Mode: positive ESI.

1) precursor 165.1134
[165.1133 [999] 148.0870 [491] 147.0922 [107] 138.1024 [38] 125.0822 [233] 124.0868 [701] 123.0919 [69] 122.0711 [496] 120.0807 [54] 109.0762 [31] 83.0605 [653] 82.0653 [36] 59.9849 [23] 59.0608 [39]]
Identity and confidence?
Composition C8H13N4+; not identified further. tR 4.3 min.
Annotated peaks: 165.1133 = C8H13N4+ precursor; 148.0870 = C8H10N3+; 138.1024 = C7H12N3+; 125.0822 = C5H9N4+; 124.0868 = C6H10N3+; 123.0919 = C7H11N2+; 122.0711 = C6H8N3+; 109.0762 = C6H9N2+; 83.0605 = C4H7N2+; 82.0653 = C5H8N+; 59.0608 = C2H7N2+

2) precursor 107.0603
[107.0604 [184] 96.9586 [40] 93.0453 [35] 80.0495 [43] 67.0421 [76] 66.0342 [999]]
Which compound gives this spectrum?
Composition C6H7N2+; not identified further. tR 4.8 min.
Annotated peaks: 107.0604 = C6H7N2+ precursor; 80.0495 = C5H6N+; 66.0342 = C4H4N+

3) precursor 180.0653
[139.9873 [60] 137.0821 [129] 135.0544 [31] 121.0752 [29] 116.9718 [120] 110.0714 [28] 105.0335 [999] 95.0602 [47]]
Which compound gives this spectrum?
Composition C9H10NO3+; not identified further. Class: Benzene and substituted derivatives. tR 4.2 min.
Annotated peaks: 105.0335 = C7H5O+

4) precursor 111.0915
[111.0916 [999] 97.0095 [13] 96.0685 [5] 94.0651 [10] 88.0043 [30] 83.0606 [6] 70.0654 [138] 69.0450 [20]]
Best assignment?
Composition C6H11N2+; not identified further. tR 4.3 min.
Annotated peaks: 111.0916 = C6H11N2+ precursor; 94.0651 = C6H8N+; 83.0606 = C4H7N2+; 70.0654 = C4H8N+; 69.0450 = C3H5N2+

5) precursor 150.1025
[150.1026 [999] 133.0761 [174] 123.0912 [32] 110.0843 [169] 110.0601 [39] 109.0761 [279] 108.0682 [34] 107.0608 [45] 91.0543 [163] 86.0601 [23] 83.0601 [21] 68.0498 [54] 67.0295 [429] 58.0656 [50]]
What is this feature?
Composition C8H12N3+; not identified further. tR 5.0 min.
Annotated peaks: 150.1026 = C8H12N3+ precursor; 133.0761 = C8H9N2+; 123.0912 = C7H11N2+; 109.0761 = C6H9N2+; 107.0608 = C6H7N2+; 91.0543 = C7H7+; 83.0601 = C4H7N2+; 68.0498 = C4H6N+; 67.0295 = C3H3N2+; 58.0656 = C3H8N+

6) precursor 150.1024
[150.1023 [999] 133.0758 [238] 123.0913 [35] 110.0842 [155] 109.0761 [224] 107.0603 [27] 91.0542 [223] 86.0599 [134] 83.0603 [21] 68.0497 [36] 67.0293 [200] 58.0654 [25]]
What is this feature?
Composition C8H12N3+; not identified further. tR 4.0 min.
Annotated peaks: 150.1023 = C8H12N3+ precursor; 133.0758 = C8H9N2+; 123.0913 = C7H11N2+; 109.0761 = C6H9N2+; 107.0603 = C6H7N2+; 91.0542 = C7H7+; 83.0603 = C4H7N2+; 68.0497 = C4H6N+; 67.0293 = C3H3N2+; 58.0654 = C3H8N+

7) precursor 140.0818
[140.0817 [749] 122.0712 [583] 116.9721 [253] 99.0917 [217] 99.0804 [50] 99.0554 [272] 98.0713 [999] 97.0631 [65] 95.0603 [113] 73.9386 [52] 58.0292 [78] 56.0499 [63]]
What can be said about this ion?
C6H10N3O+; most likely C6H9N3O as [M+H]+. No structure assigned. Class: Organonitrogen compounds. tR 4.7 min.
Annotated peaks: 140.0817 = C6H10N3O+ precursor; 122.0712 = C6H8N3+; 99.0554 = C4H7N2O+; 98.0713 = C4H8N3+; 95.0603 = C5H7N2+; 58.0292 = C2H4NO+; 56.0499 = C3H6N+

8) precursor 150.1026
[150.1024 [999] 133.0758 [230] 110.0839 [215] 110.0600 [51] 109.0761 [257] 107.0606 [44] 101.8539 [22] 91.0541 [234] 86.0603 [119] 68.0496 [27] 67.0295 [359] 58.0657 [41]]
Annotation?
Composition C8H12N3+; not identified further. tR 4.5 min.
Annotated peaks: 150.1024 = C8H12N3+ precursor; 133.0758 = C8H9N2+; 109.0761 = C6H9N2+; 107.0606 = C6H7N2+; 91.0541 = C7H7+; 68.0496 = C4H6N+; 67.0295 = C3H3N2+; 58.0657 = C3H8N+

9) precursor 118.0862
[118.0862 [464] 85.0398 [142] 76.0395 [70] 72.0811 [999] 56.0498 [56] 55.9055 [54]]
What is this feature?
Composition C5H12NO2+; not identified further. Class: Carboxylic acids and derivatives. tR 4.5 min.
Annotated peaks: 118.0862 = C5H12NO2+ precursor; 76.0395 = C2H6NO2+; 72.0811 = C4H10N+; 56.0498 = C3H6N+

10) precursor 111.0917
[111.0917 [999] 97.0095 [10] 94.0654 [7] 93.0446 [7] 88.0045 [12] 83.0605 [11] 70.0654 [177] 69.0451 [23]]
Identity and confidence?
Composition C6H11N2+; not identified further. tR 4.8 min.
Annotated peaks: 111.0917 = C6H11N2+ precursor; 83.0605 = C4H7N2+; 70.0654 = C4H8N+; 69.0451 = C3H5N2+

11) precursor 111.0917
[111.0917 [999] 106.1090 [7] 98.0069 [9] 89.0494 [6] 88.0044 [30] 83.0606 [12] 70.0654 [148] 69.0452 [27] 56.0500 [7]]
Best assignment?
Composition C6H11N2+; not identified further. tR 4.6 min.
Annotated peaks: 111.0917 = C6H11N2+ precursor; 83.0606 = C4H7N2+; 70.0654 = C4H8N+; 69.0452 = C3H5N2+; 56.0500 = C3H6N+

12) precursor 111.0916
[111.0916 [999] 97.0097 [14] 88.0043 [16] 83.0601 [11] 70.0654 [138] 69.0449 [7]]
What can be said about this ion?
Composition C6H11N2+; not identified further. tR 4.1 min.
Annotated peaks: 111.0916 = C6H11N2+ precursor; 83.0601 = C4H7N2+; 70.0654 = C4H8N+; 69.0449 = C3H5N2+

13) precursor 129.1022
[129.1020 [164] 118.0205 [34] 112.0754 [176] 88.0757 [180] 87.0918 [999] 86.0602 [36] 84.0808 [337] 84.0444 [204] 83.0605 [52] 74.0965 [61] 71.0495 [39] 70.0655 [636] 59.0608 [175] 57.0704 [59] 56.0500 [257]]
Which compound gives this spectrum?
Composition C6H13N2O+; not identified further. tR 4.6 min.
Annotated peaks: 129.1020 = C6H13N2O+ precursor; 112.0754 = C6H10NO+; 88.0757 = C4H10NO+; 87.0918 = C4H11N2+; 84.0808 = C5H10N+; 84.0444 = C4H6NO+; 83.0605 = C4H7N2+; 74.0965 = C4H12N+; 70.0655 = C4H8N+; 59.0608 = C2H7N2+; 57.0704 = C4H9+; 56.0500 = C3H6N+

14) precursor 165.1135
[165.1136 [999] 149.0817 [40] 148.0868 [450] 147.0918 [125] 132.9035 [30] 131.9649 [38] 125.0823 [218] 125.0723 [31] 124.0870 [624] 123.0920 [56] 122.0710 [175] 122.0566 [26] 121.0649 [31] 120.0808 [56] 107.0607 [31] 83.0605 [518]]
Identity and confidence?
Composition C8H13N4+; not identified further. tR 4.8 min.
Annotated peaks: 165.1136 = C8H13N4+ precursor; 149.0817 = C7H9N4+; 148.0868 = C8H10N3+; 125.0823 = C5H9N4+; 124.0870 = C6H10N3+; 123.0920 = C7H11N2+; 122.0710 = C6H8N3+; 107.0607 = C6H7N2+; 83.0605 = C4H7N2+

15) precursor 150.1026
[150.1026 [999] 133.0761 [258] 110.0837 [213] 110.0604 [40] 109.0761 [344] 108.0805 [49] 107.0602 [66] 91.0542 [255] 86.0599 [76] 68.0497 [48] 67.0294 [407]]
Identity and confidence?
Composition C8H12N3+; not identified further. tR 4.7 min.
Annotated peaks: 150.1026 = C8H12N3+ precursor; 133.0761 = C8H9N2+; 109.0761 = C6H9N2+; 108.0805 = C7H10N+; 107.0602 = C6H7N2+; 91.0542 = C7H7+; 68.0497 = C4H6N+; 67.0294 = C3H3N2+

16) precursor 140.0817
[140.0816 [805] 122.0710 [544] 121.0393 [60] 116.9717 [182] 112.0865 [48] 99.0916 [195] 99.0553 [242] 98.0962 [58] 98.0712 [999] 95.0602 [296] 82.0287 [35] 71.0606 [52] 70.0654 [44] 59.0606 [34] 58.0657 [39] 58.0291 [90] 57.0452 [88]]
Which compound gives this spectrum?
C6H10N3O+; most likely C6H9N3O as [M+H]+. No structure assigned. Class: Organonitrogen compounds. tR 4.1 min.
Annotated peaks: 140.0816 = C6H10N3O+ precursor; 122.0710 = C6H8N3+; 112.0865 = C5H10N3+; 99.0553 = C4H7N2O+; 98.0712 = C4H8N3+; 95.0602 = C5H7N2+; 71.0606 = C3H7N2+; 70.0654 = C4H8N+; 58.0291 = C2H4NO+; 57.0452 = C2H5N2+

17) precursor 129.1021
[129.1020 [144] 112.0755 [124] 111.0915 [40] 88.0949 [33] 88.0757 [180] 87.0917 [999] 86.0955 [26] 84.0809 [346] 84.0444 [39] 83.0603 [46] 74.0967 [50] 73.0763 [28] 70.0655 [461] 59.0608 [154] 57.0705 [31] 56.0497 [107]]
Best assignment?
C6H13N2O+; most likely C6H12N2O as [M+H]+. No structure assigned. tR 3.9 min.
Annotated peaks: 129.1020 = C6H13N2O+ precursor; 112.0755 = C6H10NO+; 88.0757 = C4H10NO+; 87.0917 = C4H11N2+; 84.0809 = C5H10N+; 83.0603 = C4H7N2+; 74.0967 = C4H12N+; 70.0655 = C4H8N+; 59.0608 = C2H7N2+; 56.0497 = C3H6N+

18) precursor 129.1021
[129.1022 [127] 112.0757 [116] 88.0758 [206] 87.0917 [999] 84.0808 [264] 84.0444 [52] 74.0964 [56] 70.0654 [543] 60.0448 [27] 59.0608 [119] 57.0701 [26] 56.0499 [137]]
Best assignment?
Composition C6H13N2O+; not identified further. tR 4.4 min.
Annotated peaks: 129.1022 = C6H13N2O+ precursor; 112.0757 = C6H10NO+; 88.0758 = C4H10NO+; 87.0917 = C4H11N2+; 84.0808 = C5H10N+; 84.0444 = C4H6NO+; 74.0964 = C4H12N+; 70.0654 = C4H8N+; 59.0608 = C2H7N2+; 56.0499 = C3H6N+

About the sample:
Mass spectrometer: Q Exactive
Study design: Urine metabolomics of children and adolescents comparing healthy participants with those with type 1 diabetes. Untargeted LC-MS/MS profiling of urine samples, with solvent blanks, washes and standard mixes as controls.
Method: C18 RP-UHPLC positive mode, Q Exactive
Run type: blank
Data set: SEED Grants - - Urine
